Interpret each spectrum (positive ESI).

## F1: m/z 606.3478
87.0447 , 0.259 "C4H7O2+" / 89.0603 , 0.136 "C4H9O2+" / 103.0394 , 1.000 "C4H7O3+" / 103.0760 , 0.099 "C5H11O2+" / 111.0809 , 0.100 "C7H11O+" / 121.0652 , 0.107 "C8H9O+" / 129.0915 , 0.041 "C7H13O2+" / 131.0704 , 0.121 "C6H11O3+" / 133.0853 , 0.122 / 147.0440 , 0.414 "C9H7O2+" / 147.0656 , 0.111 "C6H11O4+" / 147.0806 , 0.062 "C10H11O+" / 166.9206 , 0.056 / 175.0973 , 0.073 "C8H15O4+" / 187.8056 , 0.040 / 213.1280 , 0.073 "C15H17O+" / 231.1379 , 0.688 "C15H19O2+" / 275.1631 , 0.318 / 293.1738 , 0.098 / 319.1902 , 0.099 "C19H27O4+" / 363.2163 , 0.176 / 462.1312 , 0.046 / 525.3053 , 0.111 / 536.5488 , 0.049 / 538.6211 , 0.057 / 571.1565 , 0.050 / 571.3134 , 0.283 "C29H47O11+ loss of H2O + NH3" / 606.3405 , 0.062
What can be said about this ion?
Likely formula C29H48O12 ([M+NH4]+, ion C29H52NO12+). Estimated probability 0.94. Eluted at 8.1 min.

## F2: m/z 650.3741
83.0861 , 0.112 "C6H11+" / 87.0446 , 0.667 "C4H7O2+" / 89.0603 , 0.191 "C4H9O2+" / 93.0702 , 0.024 / 103.0394 , 1.000 "C4H7O3+" / 103.0756 , 0.062 "C5H11O2+" / 111.0806 , 0.108 "C7H11O+" / 121.0648 , 0.125 "C8H9O+" / 129.0913 , 0.122 "C7H13O2+" / 131.0703 , 0.207 "C6H11O3+" / 133.0860 , 0.117 / 135.0803 , 0.028 / 147.0440 , 0.249 "C9H7O2+" / 147.0647 , 0.091 "C6H11O4+" / 147.0803 , 0.040 "C10H11O+" / 155.1068 , 0.053 "C9H15O2+" / 161.0608 , 0.025 / 165.0910 , 0.049 "C10H13O2+" / 173.0963 , 0.062 "C12H13O+" / 175.0751 , 0.026 / 175.0966 , 0.144 "C8H15O4+" / 202.0988 , 0.030 / 207.1226 , 0.026 / 213.1277 , 0.059 "C15H17O+" / 219.1228 , 0.048 "C10H19O5+" / 231.1379 , 0.514 "C15H19O2+" / 235.1177 , 0.044 "C10H19O6+" / 275.1642 , 0.245 "C17H23O3+" / 293.1742 , 0.113 / 319.1903 , 0.150 "C19H27O4+" / 337.2003 , 0.037 / 363.2163 , 0.116 / 483.2938 , 0.032 / 569.3321 , 0.088 "C30H49O10+ loss of CH7NO3" / 615.3373 , 0.228 "C31H51O12+ loss of H2O + NH3" / 650.3732 , 0.053 "C31H56NO13+ (precursor)"
Identity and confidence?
Likely formula C31H52O13 ([M+NH4]+, ion C31H56NO13+). Estimated probability 0.98. Eluted at 8.2 min.

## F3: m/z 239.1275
81.0702 , 0.036 / 83.0499 , 0.042 "C5H7O+" / 89.0602 , 0.168 "C4H9O2+" / 93.0707 , 0.045 "C7H9+" / 95.0495 , 0.045 "C6H7O+" / 95.0860 , 0.094 "C7H11+" / 99.0444 , 0.055 "C5H7O2+" / 105.0339 , 1.000 "C7H5O+" / 105.0702 , 0.076 "C8H9+" / 107.0857 , 0.046 "C8H11+" / 109.0651 , 0.069 "C7H9O+" / 109.1016 , 0.055 "C8H13+" / 111.0808 , 0.055 "C7H11O+" / 119.0857 , 0.049 "C9H11+" / 121.0648 , 0.043 "C8H9O+" / 121.1012 , 0.057 "C9H13+" / 123.0438 , 0.037 / 123.0803 , 0.135 "C8H11O+" / 125.0961 , 0.039 / 133.0857 , 0.044 / 133.1015 , 0.065 / 135.0806 , 0.042 "C9H11O+" / 137.0601 , 0.042 "C8H9O2+" / 137.0962 , 0.051 "C9H13O+" / 147.1165 , 0.050 "C11H15+ loss of C2H4O4" / 161.0959 , 0.078 "C11H13O+ loss of C2H6O3" / 161.1316 , 0.040 / 163.0753 , 0.895 "C10H11O2+ loss of C3H8O2" / 175.1116 , 0.059 "C12H15O+ loss of CH2O2 + H2O" / 179.1063 , 0.074 "C11H15O2+ loss of C2H4O2" / 193.1227 , 0.064 "C12H17O2+ loss of CH2O2" / 193.1583 , 0.039 / 203.1058 , 0.041 / 221.1167 , 0.085 / 221.1534 , 0.061 / 239.1277 , 0.100 "C13H19O4+ (precursor)"
What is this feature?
Likely formula C13H18O4 ([M+H]+, ion C13H19O4+). Estimated probability 0.84. Eluted at 7.6 min.

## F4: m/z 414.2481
86.0604 , 0.056 "C4H8NO+" / 87.0446 , 0.033 / 104.0710 , 0.454 "C4H10NO2+" / 121.0648 , 0.042 "C8H9O+" / 122.0813 , 0.447 "C4H12NO3+" / 137.0963 , 0.054 "C9H13O+" / 145.1003 , 0.036 / 149.0963 , 0.064 "C10H13O+" / 158.0819 , 0.043 "C7H12NO3+" / 160.8704 , 0.031 / 163.9160 , 0.036 / 167.1068 , 0.090 "C10H15O2+" / 171.0798 , 0.030 / 186.0770 , 0.042 "C8H12NO4+" / 191.1073 , 0.149 "C12H15O2+" / 204.0864 , 0.202 "C8H14NO5+" / 209.1168 , 0.074 "C12H17O3+" / 219.1014 , 0.304 "C13H15O3+" / 233.1173 , 0.037 / 237.1122 , 0.066 "C13H17O4+" / 247.1696 , 0.456 "C16H23O2+" / 264.1677 , 0.052 / 265.1802 , 0.088 "C16H25O3+" / 275.1649 , 0.154 / 293.1749 , 0.090 "C17H25O4+" / 322.1647 , 0.139 / 340.1744 , 0.156 / 350.2058 , 0.091 / 378.2274 , 0.399 "C21H32NO5+ loss of 2 H2O" / 396.2378 , 1.000 "C21H34NO6+ loss of H2O" / 414.2456 , 0.093 "C21H36NO7+ (precursor)"
Identity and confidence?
Likely formula C21H35NO7 ([M+H]+, ion C21H36NO7+). Estimated probability 0.71. Eluted at 7.8 min.

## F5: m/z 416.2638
83.0860 , 0.085 "C6H11+" / 87.0447 , 0.044 "C4H7O2+" / 89.0602 , 0.142 "C4H9O2+" / 104.0709 , 0.635 / 111.0808 , 0.078 "C7H11O+" / 121.0649 , 0.245 "C8H9O+" / 122.0814 , 0.043 / 129.0911 , 0.182 "C7H13O2+" / 133.0859 , 0.047 / 143.9999 , 0.037 / 147.0440 , 0.337 "C9H7O2+" / 147.0800 , 0.046 "C10H11O+" / 155.1067 , 0.062 "C9H15O2+" / 165.0542 , 0.157 "C9H9O3+" / 165.0790 , 0.031 / 165.0908 , 0.201 "C10H13O2+" / 167.1069 , 0.056 "C10H15O2+" / 187.1123 , 0.055 "C13H15O+" / 209.0807 , 0.039 / 209.1167 , 0.038 / 221.1171 , 0.041 "C13H17O3+" / 231.1378 , 0.335 / 249.1507 , 0.042 / 249.1838 , 0.037 / 275.1641 , 0.160 / 293.1741 , 0.230 / 295.1917 , 0.044 "C17H27O4+" / 297.1321 , 0.288 / 313.1069 , 0.036 / 319.1910 , 0.114 "C19H27O4+ loss of C2H11NO3" / 337.2011 , 0.109 "C19H29O5+ loss of C2H9NO2" / 363.2164 , 0.044 "C21H31O5+ loss of 2 H2O + NH3" / 380.2447 , 0.076 "C21H34NO5+ loss of 2 H2O" / 381.2272 , 1.000 "C21H33O6+ loss of H2O + NH3" / 398.2523 , 0.079 / 416.2643 , 0.221 "C21H38NO7+ (precursor)"
What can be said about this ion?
The ion is C21H38NO7+. Likely class: Organooxygen compounds. Estimated probability 0.97. Eluted at 7.6 min.

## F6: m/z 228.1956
79.0547 , 0.047 "C6H7+" / 81.0705 , 0.389 "C6H9+" / 83.0498 , 0.022 / 83.0861 , 0.348 "C6H11+" / 85.0655 , 0.049 "C5H9O+" / 91.0547 , 0.070 "C7H7+" / 93.0704 , 0.139 "C7H9+" / 95.0860 , 1.000 "C7H11+" / 97.0653 , 0.089 "C6H9O+" / 97.1016 , 0.263 "C7H13+" / 99.0810 , 0.034 / 105.0703 , 0.068 "C8H9+" / 107.0859 , 0.074 "C8H11+" / 109.1015 , 0.596 "C8H13+" / 111.0808 , 0.103 "C7H11O+" / 111.1171 , 0.037 / 115.0758 , 0.027 / 119.0857 , 0.195 "C9H11+" / 121.1016 , 0.062 "C9H13+" / 123.0806 , 0.039 / 123.1169 , 0.074 "C9H15+" / 125.0966 , 0.031 / 129.0913 , 0.031 / 133.1012 , 0.257 / 135.1171 , 0.060 "C10H15+ loss of C3H11NO2" / 137.0960 , 0.094 / 147.1167 , 0.132 "C11H15+ loss of C2H11NO2" / 149.1324 , 0.084 "C11H17+ loss of C2H9NO2" / 151.1118 , 0.027 / 151.1480 , 0.098 "C11H19+ loss of C2H7NO2" / 165.1641 , 0.023 / 175.1481 , 0.670 "C13H19+ loss of 2 H2O + NH3" / 193.1586 , 0.251 "C13H21O+ loss of H2O + NH3" / 210.1846 , 0.046 / 211.1692 , 0.068 "C13H23O2+ loss of NH3" / 228.1963 , 0.104 "C13H26NO2+ (precursor)"
Best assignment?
The ion is C13H26NO2+. Likely class: Fatty Acyls. Estimated probability 1.00. Eluted at 8.2 min.

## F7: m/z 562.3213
85.0652 , 0.174 "C5H9O+" / 87.0446 , 0.627 "C4H7O2+" / 89.0603 , 0.175 "C4H9O2+" / 103.0393 , 1.000 "C4H7O3+" / 103.0756 , 0.037 / 119.0859 , 0.031 / 121.0650 , 0.290 "C8H9O+" / 121.1016 , 0.022 / 123.9090 , 0.021 / 131.0703 , 0.187 "C6H11O3+" / 133.0858 , 0.132 / 135.0808 , 0.036 / 135.1164 , 0.032 / 147.0653 , 0.100 "C6H11O4+" / 147.0803 , 0.060 "C10H11O+" / 159.1168 , 0.023 / 161.0958 , 0.023 / 163.0995 , 0.024 / 163.1113 , 0.111 "C11H15O+" / 175.0969 , 0.150 "C8H15O4+" / 191.0918 , 0.025 / 205.1223 , 0.309 "C13H17O2+" / 207.1227 , 0.030 / 219.1202 , 0.028 / 219.1389 , 0.036 / 231.1383 , 0.065 "C15H19O2+" / 235.1178 , 0.063 "C10H19O6+" / 245.1531 , 0.023 / 249.1484 , 0.453 "C15H21O3+" / 251.1632 , 0.040 / 263.1641 , 0.065 "C16H23O3+" / 293.1752 , 0.073 "C17H25O4+" / 295.2802 , 0.021 / 545.2917 , 0.035 / 562.3201 , 0.050 "C27H48NO11+ (precursor)"
Which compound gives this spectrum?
Likely formula C27H44O11 ([M+NH4]+, ion C27H48NO11+). Likely class: Benzene and substituted derivatives. Estimated probability 0.95. Eluted at 7.7 min.

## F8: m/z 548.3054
87.0445 , 0.498 "C4H7O2+" / 89.0602 , 0.172 "C4H9O2+" / 97.0653 , 0.056 "C6H9O+" / 103.0394 , 1.000 "C4H7O3+" / 103.0760 , 0.068 "C5H11O2+" / 108.0356 , 0.047 / 121.0651 , 0.138 "C8H9O+" / 131.0705 , 0.284 "C6H11O3+" / 133.0648 , 0.114 "C9H9O+" / 133.0859 , 0.078 / 147.0439 , 0.264 "C9H7O2+" / 147.0647 , 0.120 "C6H11O4+" / 147.0812 , 0.057 "C10H11O+" / 161.0590 , 0.072 / 175.0966 , 0.232 "C8H15O4+" / 175.1120 , 0.713 "C12H15O+" / 189.1280 , 0.111 "C13H17O+" / 191.0922 , 0.055 "C8H15O5+" / 217.1217 , 0.295 / 219.1389 , 0.107 "C14H19O2+" / 231.1373 , 0.082 / 261.1473 , 0.239 / 279.1589 , 0.096 "C16H23O4+" / 303.7754 , 0.058 / 305.1757 , 0.147 / 337.1957 , 0.062 / 349.2009 , 0.137 / 369.9043 , 0.049 / 370.8448 , 0.051 / 381.2286 , 0.142 "C21H33O6+" / 450.1283 , 0.052 / 467.2613 , 0.208 / 471.2610 , 0.080 "C24H39O9+ loss of C2H7NO2" / 513.2732 , 0.115
Best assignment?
Likely formula C26H42O11 ([M+NH4]+, ion C26H46NO11+). Estimated probability 0.95. Eluted at 7.6 min.

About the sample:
Source given for the study: environmental samples
Acquired on: Q Exactive
Preparation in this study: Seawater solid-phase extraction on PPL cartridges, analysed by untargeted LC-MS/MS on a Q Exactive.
Extract: PPL solid-phase extraction
Material: coastal sea water DOM
Data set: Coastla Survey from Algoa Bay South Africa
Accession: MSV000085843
